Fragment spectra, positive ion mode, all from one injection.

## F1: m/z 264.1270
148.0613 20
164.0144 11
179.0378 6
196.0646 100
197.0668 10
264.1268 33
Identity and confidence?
Ion C12H18N5S+, likely [M+H]+ of C12H17N5S; structure open. Estimated probability 0.99. Eluted at 423 s.
Ranked candidates for C12H17N5S [M+H]+: CSc1nc(NCC=C(C)C)c2ncn(C)c2n1 0.48; CSc1nc(NCC=C(C)C)c2c(ncn2C)n1 0.05; CSc1nc(NCC=C(C)C)c2n[nH]c(C)c2n1 0.03; CSc1nc(NCC=C(C)C)c2[nH]c(C)nc2n1 (in silico) 0.03; none of these 0.41
Fragment ions: 264.1268 C12H18N5S+ precursor; 196.0646 C7H10N5S+ loss of C5H8; 179.0378 C7H7N4S+ loss of C5H11N; 164.0144 C6H4N4S+•; 148.0613 C6H6N5+ loss of C6H12S

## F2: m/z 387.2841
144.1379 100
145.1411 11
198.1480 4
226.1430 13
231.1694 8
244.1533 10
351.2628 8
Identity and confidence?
The ion is C20H39N2O5+. Class: Carboxylic acids and derivatives. Estimated probability 0.99. Eluted at 424 s.
Fragment ions: 351.2628 C20H35N2O3+ loss of 2 H2O; 244.1533 C12H22NO4+ loss of C8H17NO; 231.1694 C11H23N2O3+ loss of C9H16O2; 226.1430 C12H20NO3+ loss of C8H19NO2; 198.1480 C11H20NO2+ loss of C9H19NO3; 144.1379 C8H18NO+

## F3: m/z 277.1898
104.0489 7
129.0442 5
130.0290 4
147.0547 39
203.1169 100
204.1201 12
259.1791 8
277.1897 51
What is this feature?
Ion C16H25N2O2+, likely [M+H]+ of C16H24N2O2; structure open. Estimated probability 0.99. Eluted at 428 s.
Ranked candidates for C16H24N2O2 [M+H]+: CCCCN(CCCC)C(=N)c1ccccc1C(=O)O (in silico) 0.14; CCCCN(C=Nc1ccccc1C(=O)O)CCCC (in silico) 0.05; 3,3-dibutoxyisoindol-1-amine, CCCCOC1(OCCCC)N=C(N)c2ccccc21 0.04; none of these 0.77
Fragment ions: 277.1897 C16H25N2O2+ precursor; 259.1791 C16H23N2O+ loss of H2O; 203.1169 C12H15N2O+ loss of C4H10O; 147.0547 C8H7N2O+ loss of C8H18O; 129.0442 C8H5N2+ loss of C8H20O2; 104.0489 C7H6N+ loss of C9H19NO2

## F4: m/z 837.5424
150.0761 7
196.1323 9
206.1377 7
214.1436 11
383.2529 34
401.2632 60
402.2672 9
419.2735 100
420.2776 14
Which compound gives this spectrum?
Unassigned. Eluted at 428 s.

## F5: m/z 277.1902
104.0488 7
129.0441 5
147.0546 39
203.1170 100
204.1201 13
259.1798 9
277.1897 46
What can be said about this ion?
Ion C16H25N2O2+, likely [M+H]+ of C16H24N2O2; structure open. Estimated probability 0.99. Eluted at 429 s.
Ranked candidates for C16H24N2O2 [M+H]+: CCCCN(CCCC)C(=N)c1ccccc1C(=O)O (in silico) 0.14; CCCCN(C=Nc1ccccc1C(=O)O)CCCC (in silico) 0.05; 3,3-dibutoxyisoindol-1-amine, CCCCOC1(OCCCC)N=C(N)c2ccccc21 0.04; none of these 0.77
Fragment ions: 277.1897 C16H25N2O2+ precursor; 259.1798 C16H23N2O+ loss of H2O; 203.1170 C12H15N2O+ loss of C4H10O; 147.0546 C8H7N2O+ loss of C8H18O; 129.0441 C8H5N2+ loss of C8H20O2; 104.0488 C7H6N+ loss of C9H19NO2

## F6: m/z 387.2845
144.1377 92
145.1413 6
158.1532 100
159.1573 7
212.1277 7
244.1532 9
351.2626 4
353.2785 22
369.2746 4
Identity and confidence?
The ion is C20H39N2O5+. Estimated probability 0.94. Eluted at 429 s.
Fragment ions: 369.2746 C20H37N2O4+ loss of H2O; 351.2626 C20H35N2O3+ loss of 2 H2O; 244.1532 C12H22NO4+ loss of C8H17NO; 212.1277 C11H18NO3+ loss of C9H21NO2; 158.1532 C9H20NO+; 144.1377 C8H18NO+

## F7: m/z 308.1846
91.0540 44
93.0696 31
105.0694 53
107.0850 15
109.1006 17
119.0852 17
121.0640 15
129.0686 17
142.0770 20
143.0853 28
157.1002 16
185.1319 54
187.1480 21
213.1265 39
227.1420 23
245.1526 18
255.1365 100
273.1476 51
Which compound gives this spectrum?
The ion is C17H26NO4+. Estimated probability 0.99. Eluted at 429 s.
Fragment ions: 273.1476 C17H21O3+ loss of H2O + NH3; 255.1365 C17H19O2+ loss of 2 H2O + NH3; 245.1526 C16H21O2+ loss of CH5NO2; 227.1420 C16H19O+ loss of CH7NO3; 213.1265 C15H17O+ loss of C2H9NO3; 187.1480 C14H19+ loss of C3H7NO4; 185.1319 C14H17+ loss of C3H9NO4; 157.1002 C12H13+ loss of C5H13NO4; 143.0853 C11H11+ loss of C6H15NO4; 142.0770 C11H10+•; 129.0686 C10H9+ loss of C7H17NO4; 121.0640 C8H9O+ loss of C9H17NO3; 119.0852 C9H11+ loss of C8H15NO4; 109.1006 C8H13+ loss of C9H13NO4; 107.0850 C8H11+; 105.0694 C8H9+; 93.0696 C7H9+; 91.0540 C7H7+

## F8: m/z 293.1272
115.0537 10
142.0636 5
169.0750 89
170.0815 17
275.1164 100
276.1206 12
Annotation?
Ion C18H17N2O2+, likely [M+H]+ of C18H16N2O2; structure open. Estimated probability 0.97. Eluted at 430 s.
Ranked candidates for C18H16N2O2 [M+H]+: [5-[hydroxy(phenyl)methyl]pyrazin-2-yl]-phenylmethanol, OC(c1ccccc1)c1cnc(C(O)c2ccccc2)cn1 0.38; none of these 0.62
Fragment ions: 275.1164 C18H15N2O+ loss of H2O; 169.0750 C11H9N2+ loss of C7H8O2; 142.0636 C10H8N+ loss of C8H9NO2; 115.0537 C9H7+ loss of C9H10N2O2

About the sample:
Species: Streptomyces sp. BRA-346
MS platform: ESI-qQTOF Impact II
This injection: treatment: procaine; medium: A1 medium; dose: 100 uM
Data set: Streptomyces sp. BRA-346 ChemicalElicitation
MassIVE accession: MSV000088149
